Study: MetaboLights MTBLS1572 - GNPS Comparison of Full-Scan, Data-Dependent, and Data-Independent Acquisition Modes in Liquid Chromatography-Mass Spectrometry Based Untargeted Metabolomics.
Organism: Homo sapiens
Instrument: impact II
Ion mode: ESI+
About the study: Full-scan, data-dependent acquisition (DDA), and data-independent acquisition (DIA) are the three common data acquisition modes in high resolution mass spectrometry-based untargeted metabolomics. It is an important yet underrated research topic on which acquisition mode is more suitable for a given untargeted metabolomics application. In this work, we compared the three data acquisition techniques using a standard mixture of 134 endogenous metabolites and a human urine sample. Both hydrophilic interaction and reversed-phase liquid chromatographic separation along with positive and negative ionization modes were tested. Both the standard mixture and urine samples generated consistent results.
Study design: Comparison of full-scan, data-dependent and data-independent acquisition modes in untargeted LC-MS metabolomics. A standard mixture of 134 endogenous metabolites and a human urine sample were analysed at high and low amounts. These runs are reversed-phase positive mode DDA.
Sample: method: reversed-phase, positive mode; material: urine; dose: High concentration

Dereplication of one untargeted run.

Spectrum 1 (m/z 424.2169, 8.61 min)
67.0546 (19, C5H7+), 69.0697 (13, C5H9+), 71.0492 (5, C4H7O+), 71.0856 (15, C5H11+), 73.0277 (4, C3H5O2+), 79.0545 (16, C6H7+), 81.0335 (8, C5H5O+), 81.0700 (24, C6H9+), 83.0489 (6, C5H7O+), 83.0860 (10, C6H11+), 85.0285 (9, C4H5O2+), 85.1014 (5, C6H13+), 93.0699 (29, C7H9+), 94.0738 (4), 95.0132 (7, C5H3O2+), 95.0854 (5, C7H11+), 97.0651 (7, C6H9O+), 99.0807 (37, C6H11O+), 107.0859 (23, C8H11+), 111.0446 (19, C6H7O2+), 111.0806 (4, C7H11O+), 113.0964 (12, C7H13O+), 121.1010 (12, C9H13+), 125.0611 (6, C7H9O2+), 135.1167 (13, C10H15+), 141.0186 (24, C6H5O4+), 149.1329 (100, C11H17+), 150.1361 (11), 167.1425 (20, C11H19O+), 177.1280 (21, C12H17O+), 195.1382 (79, C12H19O2+), 196.1415 (12), 213.1480 (39, C12H21O3+), 231.1587 (50, C12H23O4+), 232.1631 (6), 247.0956 (5)
Assignment: Likely formula C18H30O10 ([M+NH4]+, ion C18H34NO10+). Estimated probability 0.98.

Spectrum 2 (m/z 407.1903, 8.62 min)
67.0541 (14, C5H7+), 69.0700 (15, C5H9+), 71.0858 (20, C5H11+), 79.0543 (12, C6H7+), 81.0336 (7, C5H5O+), 81.0700 (17, C6H9+), 83.0491 (7, C5H7O+), 83.0855 (10, C6H11+), 85.0282 (5, C4H5O2+), 85.1010 (8, C6H13+), 91.0542 (6, C7H7+), 93.0702 (34, C7H9+), 95.0123 (15, C5H3O2+), 95.0863 (10, C7H11+), 97.0657 (6, C6H9O+), 99.0804 (21, C6H11O+), 107.0856 (18, C8H11+), 109.1014 (9, C8H13+), 111.0449 (14, C6H7O2+), 113.0967 (9, C7H13O+), 121.1017 (9, C9H13+), 133.1017 (7, C10H13+), 135.1167 (18, C10H15+), 139.0759 (6, C8H11O2+), 141.0193 (23, C6H5O4+), 149.1330 (100, C11H17+), 150.1369 (7), 151.1117 (5, C10H15O+), 167.1442 (18, C11H19O+), 177.1281 (15, C12H17O+), 195.1384 (39, C12H19O2+), 196.1410 (7), 197.0790 (6, C10H13O4+), 213.1490 (14, C12H21O3+), 231.1598 (7, C12H23O4+), 233.1178 (5)
Assignment: Likely formula C18H30O10 ([M+H]+, ion C18H31O10+). Estimated probability 0.95.

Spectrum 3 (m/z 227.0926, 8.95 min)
55.0181 (4, C3H3O+), 77.0385 (5, C6H5+), 79.0544 (6, C6H7+), 81.0704 (7, C6H9+), 91.0543 (14, C7H7+), 93.0701 (5, C7H9+), 95.0495 (5, C6H7O+), 105.0454 (6), 121.0650 (100, C8H9O+), 122.0685 (7), 167.0707 (82, C9H11O3+ (loss of C2H4O2)), 168.0740 (11)
Assignment: Likely formula C11H14O5 ([M+H]+, ion C11H15O5+). Estimated probability 0.95.
Candidates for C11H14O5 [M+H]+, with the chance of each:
3-(3-methylfuran-2,5-diyl)-dipropionic acid, Cc1cc(CCC(=O)O)oc1CCC(=O)O 42%
3,4-dimethyl-5-carboxymethyl-2-furanpropanoic acid, Cc1c(CCC(=O)O)oc(CC(=O)O)c1C 13%
not listed 45%

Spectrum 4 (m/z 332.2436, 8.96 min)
60.0808 (14, C3H10N+), 69.0701 (5, C5H9+), 85.0286 (100, C4H5O2+), 255.1583 (9, C14H23O4+ (loss of C3H11NO)), 330.2276 (5), 332.2432 (57, precursor)
Assignment: acylcarnitine; CAR 10:0;O; C17H33NO5; [M+H]+.

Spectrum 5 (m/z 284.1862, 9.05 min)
60.0809 (7, C3H10N+), 67.0547 (4, C5H7+), 81.0703 (6, C6H9+), 85.0286 (100, C4H5O2+), 86.0321 (5), 95.0854 (19, C7H11+), 225.1123 (11, C12H17O4+ (loss of C3H9N)), 284.1859 (17, precursor)
Assignment: Lipid: CAR 8:2 (C15H25NO4, [M+H]+).

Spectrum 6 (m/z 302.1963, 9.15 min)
60.0807 (26, C3H10N+), 71.0855 (26, C5H11+), 84.0809 (6, C5H10N+), 85.0285 (100, C4H5O2+), 99.0804 (34, C6H11O+), 144.1025 (13, C7H14NO2+), 145.0504 (8, C6H9O4+), 243.1232 (5, C12H19O5+ (loss of C3H9N)), 302.1967 (93, precursor)
Assignment: acylcarnitine; CAR 8:1;O; C15H27NO5; [M+H]+.

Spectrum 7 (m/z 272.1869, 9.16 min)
55.0541 (11, C4H7+), 84.0445 (6, C4H6NO+), 85.0286 (100, C4H5O2+), 111.0809 (13, C7H11O+), 129.0924 (5, C7H13O2+), 130.0507 (6, C5H8NO3+), 213.1122 (8, C11H17O4+ (loss of C3H9N)), 215.1285 (4, C11H19O4+ (loss of C3H7N))
Assignment: Level 3: CAR 7:1 | C14H25NO4 | [M+H]+.

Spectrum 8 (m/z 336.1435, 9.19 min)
60.0809 (5, C3H10N+), 85.0284 (100, C4H5O2+), 86.0318 (4), 91.0541 (6, C7H7+), 125.0237 (31, C6H5O3+), 175.0397 (6, C10H7O3+), 193.0500 (12, C10H9O4+), 277.0703 (13, C14H13O6+ (loss of C3H9N)), 336.1438 (32, precursor)
Assignment: The ion is C17H22NO6+. Estimated probability 0.94.

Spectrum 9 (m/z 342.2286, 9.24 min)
57.0336 (5, C3H5O+), 60.0809 (16, C3H10N+), 67.0544 (4, C5H7+), 69.0700 (4, C5H9+), 71.0491 (6, C4H7O+), 81.0700 (12, C6H9+), 85.0286 (100, C4H5O2+), 93.0701 (6, C7H9+), 95.0857 (19, C7H11+), 121.1011 (10, C9H13+), 123.1169 (4, C9H15+), 135.1176 (7, C10H15+), 139.1122 (5, C9H15O+), 144.1028 (5, C7H14NO2+), 145.1011 (5, C11H13+), 153.1282 (7, C10H17O+), 163.1122 (7, C11H15O+), 181.1225 (8, C11H17O2+), 342.2268 (60, precursor)
Assignment: Level 3: CAR 11:2;O | C18H31NO5 | [M+H]+.

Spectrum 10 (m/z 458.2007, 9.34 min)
141.0186 (9, C6H5O4+), 151.0757 (100, C9H11O2+), 152.0791 (9), 247.1326 (14, C15H19O3+), 265.1430 (33, C15H21O4+), 266.1465 (5), 458.2007 (6, precursor)
Assignment: Likely formula C21H28O10 ([M+NH4]+, ion C21H32NO10+). Class: Organooxygen compounds. Estimated probability 0.99.
Candidates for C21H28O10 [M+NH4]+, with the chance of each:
gamma-CEHC glucuronide, Cc1c(OC2OC(C(=O)O)C(O)C(O)C2O)cc2c(c1C)OC(C)(CCC(=O)O)CC2 38%
not listed 62%

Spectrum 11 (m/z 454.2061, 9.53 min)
85.0284 (8, C4H5O2+), 86.0966 (77, C5H12N+), 87.1008 (5), 113.0238 (7, C5H5O3+), 141.0186 (10, C6H5O4+), 149.0604 (5, C9H9O2+), 168.1381 (6, C10H18NO+), 278.1755 (100, C16H24NO3+), 279.1788 (17), 454.2079 (32, precursor)
Assignment: Likely formula C22H31NO9 ([M+H]+, ion C22H32NO9+). Class: Organooxygen compounds. Estimated probability 0.97.
Candidates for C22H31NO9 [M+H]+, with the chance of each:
O=C(O)C1OC(Oc2cc(CCCCC(=O)N3CCCCC3)ccc2O)C(O)C(O)C1O (in silico) 12%
O=C(O)C1OC(Oc2ccc(CCCCC(=O)N3CCCCC3)cc2O)C(O)C(O)C1O (in silico) 10%
not listed 78%

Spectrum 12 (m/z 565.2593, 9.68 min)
163.0009 (2), 199.0213 (3, C6H8NaO6+), 217.0323 (4), 389.2300 (43, C21H34NaO5+), 390.2328 (11), 565.2623 (100, precursor)
Assignment: Likely formula C27H42O11 ([M+Na]+, ion C27H42NaO11+). Class: Steroids and steroid derivatives. Estimated probability 0.98.
Candidates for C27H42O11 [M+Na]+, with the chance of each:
Cortolone-3-glucuronide, CC12CC(OC3OC(C(=O)O)C(O)C(O)C3O)CCC1CCC1C2C(=O)CC2(C)C1CCC2(O)C(O)CO 21%
CC12CCC(O)CC1CCC1C2C(O)CC2(C)C1CCC2(O)C(=O)COC1OC(C(=O)O)C(O)C(O)C1O 11%
CC12CCC(OC3OC(C(=O)O)C(O)C(O)C3O)CC1CCC1C2C(O)CC2(C)C1CCC2(O)C(=O)CO 8%
CC12CC(=O)C(OC3OC(C(=O)O)C(O)C(O)C3O)CC1CCC1C2C(O)CC2(C)C1CCC2(O)CCO 5%
not listed 55%

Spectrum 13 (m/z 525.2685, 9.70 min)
95.0862 (5, C7H11+), 107.0862 (5, C8H11+), 121.1018 (4, C9H13+), 133.1018 (6, C10H13+), 141.0190 (13, C6H5O4+), 145.1018 (5, C11H13+), 147.1161 (5, C11H15+), 149.1322 (4, C11H17+), 161.0960 (11, C11H13O+), 173.0962 (5, C12H13O+), 175.1120 (9, C12H15O+), 185.0964 (5, C13H13O+), 187.1114 (4, C13H15O+), 253.1943 (14, C19H25+), 255.1717 (5), 271.2055 (22, C19H27O+), 277.1952 (6, C21H25+), 283.2048 (9, C20H27O+), 295.2043 (24, C21H27O+), 296.2084 (7), 301.2166 (9, C20H29O2+), 313.2164 (33, C21H29O2+), 314.2200 (8), 331.2263 (100, C21H31O3+), 332.2292 (23), 349.2372 (47, C21H33O4+), 350.2411 (11), 459.2390 (5, C26H35O7+ (loss of CH6O3)), 471.2371 (6, C27H35O7+ (loss of 3 H2O)), 489.2493 (16, C27H37O8+ (loss of 2 H2O)), 507.2585 (6, C27H39O9+ (loss of H2O))
Assignment: Likely formula C27H40O10 ([M+H]+, ion C27H41O10+). Class: Steroids and steroid derivatives. Estimated probability 0.91.
Candidates, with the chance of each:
CC12CC(=O)C3C(CCC4CC(OC5OC(C(=O)O)C(O)C(O)C5O)CCC43C)C1CCC2C(=O)CO as [M+H]+ 17%
Cortolone-3-glucuronide, CC12CC(OC3OC(C(=O)O)C(O)C(O)C3O)CCC1CCC1C2C(=O)CC2(C)C1CCC2(O)C(O)CO as [M+H-H2O]+ 11%
CC12CC(=O)C3C(CCC4CC(O)CCC43C)C1CCC2C(=O)COC1OC(C(=O)O)C(O)C(O)C1O as [M+H]+ 10%
not listed 62%

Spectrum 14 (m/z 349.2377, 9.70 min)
67.0539 (8, C5H7+), 79.0546 (10, C6H7+), 81.0702 (19, C6H9+), 91.0540 (16, C7H7+), 93.0700 (20, C7H9+), 95.0852 (14, C7H11+), 105.0703 (20, C8H9+), 107.0858 (22, C8H11+), 109.1015 (8), 117.0705 (9, C9H9+), 119.0860 (15, C9H11+), 121.1016 (13, C9H13+), 131.0858 (17, C10H11+), 133.1015 (15, C10H13+), 143.0864 (14, C11H11+), 145.1017 (19, C11H13+), 147.1173 (17, C11H15+), 149.1327 (7), 155.0862 (7, C12H11+), 157.1020 (8, C12H13+), 159.1175 (9, C12H15+), 161.0965 (12, C11H13O+), 169.1024 (7, C13H13+), 175.1125 (10, C12H15O+), 185.0966 (7, C13H13O+), 187.1113 (14, C13H15O+), 253.1954 (14), 271.2060 (19, C19H27O+ (loss of C2H6O3)), 283.2057 (9, C20H27O+ (loss of CH6O3)), 295.2058 (19, C21H27O+ (loss of 3 H2O)), 301.2158 (8, C20H29O2+ (loss of CH4O2)), 313.2171 (28, C21H29O2+ (loss of 2 H2O)), 314.2179 (8), 331.2276 (100, C21H31O3+ (loss of H2O)), 332.2304 (21), 349.2368 (10, precursor)
Assignment: Level 3: related to the [M+H-H2O]+ ion of PGB1, CCCCCC(O)C=CC1=C(CCCCCCC(=O)O)C(=O)CC1, with +CH2O (+30.0106 Da). Ion formula C21H33O4+. Treat the relationship as a lead only. Possibly an in-source product of 13.

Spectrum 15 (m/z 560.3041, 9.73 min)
107.0862 (5, C8H11+), 121.1015 (5, C9H13+), 135.1178 (8, C10H15+), 141.0187 (46, C6H5O4+), 143.0854 (6, C11H11+), 145.1010 (6, C11H13+), 147.1167 (6, C11H15+), 159.0289 (17, C6H7O5+), 159.1175 (7, C12H15+), 177.0394 (17, C6H9O6+), 185.0971 (5, C13H13O+), 217.0323 (8, C8H9O7+), 227.1793 (7, C17H23+), 253.1961 (13, C19H25+), 254.2004 (6), 255.2092 (6, C19H27+), 271.2057 (10, C19H27O+), 277.1951 (9, C21H25+), 283.2061 (11, C20H27O+), 295.2060 (33, C21H27O+), 296.2090 (10), 301.2169 (10, C20H29O2+), 313.2160 (67), 314.2194 (16), 331.2266 (100, C21H31O3+), 332.2303 (25), 349.2365 (38, C21H33O4+), 350.2418 (11), 367.2486 (19, C21H35O5+), 368.2523 (6), 465.2341 (8, C21H37O11+ (loss of C6H9N)), 465.7337 (6), 489.2472 (7, C27H37O8+ (loss of H9NO3)), 507.2592 (10, C27H39O9+ (loss of 2 H2O + NH3)), 525.2736 (5, C27H41O10+ (loss of H2O + NH3)), 560.3069 (10, precursor)
Assignment: Likely formula C27H42O11 ([M+NH4]+, ion C27H46NO11+). Class: Steroids and steroid derivatives. Estimated probability 0.94.
Candidates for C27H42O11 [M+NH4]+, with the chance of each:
Cortolone-3-glucuronide, CC12CC(OC3OC(C(=O)O)C(O)C(O)C3O)CCC1CCC1C2C(=O)CC2(C)C1CCC2(O)C(O)CO 16%
CC12CCC(OC3OC(C(=O)O)C(O)C(O)C3O)CC1CCC1C2C(=O)CC2(C)C1CCC2(O)C(O)CO 9%
CC12CCC(O)CC1CCC1C2C(O)CC2(C)C1CCC2(O)C(=O)COC1OC(C(=O)O)C(O)C(O)C1O 8%
not listed 67%

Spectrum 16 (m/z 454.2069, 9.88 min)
86.0966 (72, C5H12N+), 149.0602 (6, C9H9O2+), 168.1389 (6, C10H18NO+), 278.1756 (100, C16H24NO3+), 279.1782 (16), 454.2077 (6, precursor)
Assignment: Likely formula C22H31NO9 ([M+H]+, ion C22H32NO9+). Class: Organooxygen compounds. Estimated probability 0.98.
Candidates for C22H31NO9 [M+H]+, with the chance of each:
O=C(O)C1OC(Oc2cc(CCCCC(=O)N3CCCCC3)ccc2O)C(O)C(O)C1O (in silico) 12%
O=C(O)C1OC(Oc2ccc(CCCCC(=O)N3CCCCC3)cc2O)C(O)C(O)C1O (in silico) 10%
not listed 78%

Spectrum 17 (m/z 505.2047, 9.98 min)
85.0285 (5, C4H5O2+), 141.0186 (20, C6H5O4+), 147.0445 (24, C9H7O2+), 159.0293 (5, C6H7O5+), 213.0915 (6, C14H13O2+), 293.1541 (15, C20H21O2+), 311.1646 (15, C20H23O3+), 329.1741 (100, C20H25O4+), 330.1769 (21)
Assignment: Likely formula C26H32O10 ([M+H]+, ion C26H33O10+). Estimated probability 0.93.

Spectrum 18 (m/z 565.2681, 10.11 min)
199.0217 (3), 387.2140 (3), 389.2299 (63, C21H34NaO5+), 390.2337 (12), 563.2472 (6), 565.2609 (100, precursor)
Assignment: Likely formula C27H42O11 ([M+Na]+, ion C27H42NaO11+). Class: Steroids and steroid derivatives. Estimated probability 0.99.
Candidates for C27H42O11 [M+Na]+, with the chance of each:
Cortolone-3-glucuronide, CC12CC(OC3OC(C(=O)O)C(O)C(O)C3O)CCC1CCC1C2C(=O)CC2(C)C1CCC2(O)C(O)CO 21%
CC12CCC(O)CC1CCC1C2C(O)CC2(C)C1CCC2(O)C(=O)COC1OC(C(=O)O)C(O)C(O)C1O 11%
CC12CCC(OC3OC(C(=O)O)C(O)C(O)C3O)CC1CCC1C2C(O)CC2(C)C1CCC2(O)C(=O)CO 8%
CC12CC(=O)C(OC3OC(C(=O)O)C(O)C(O)C3O)CC1CCC1C2C(O)CC2(C)C1CCC2(O)CCO 5%
not listed 55%
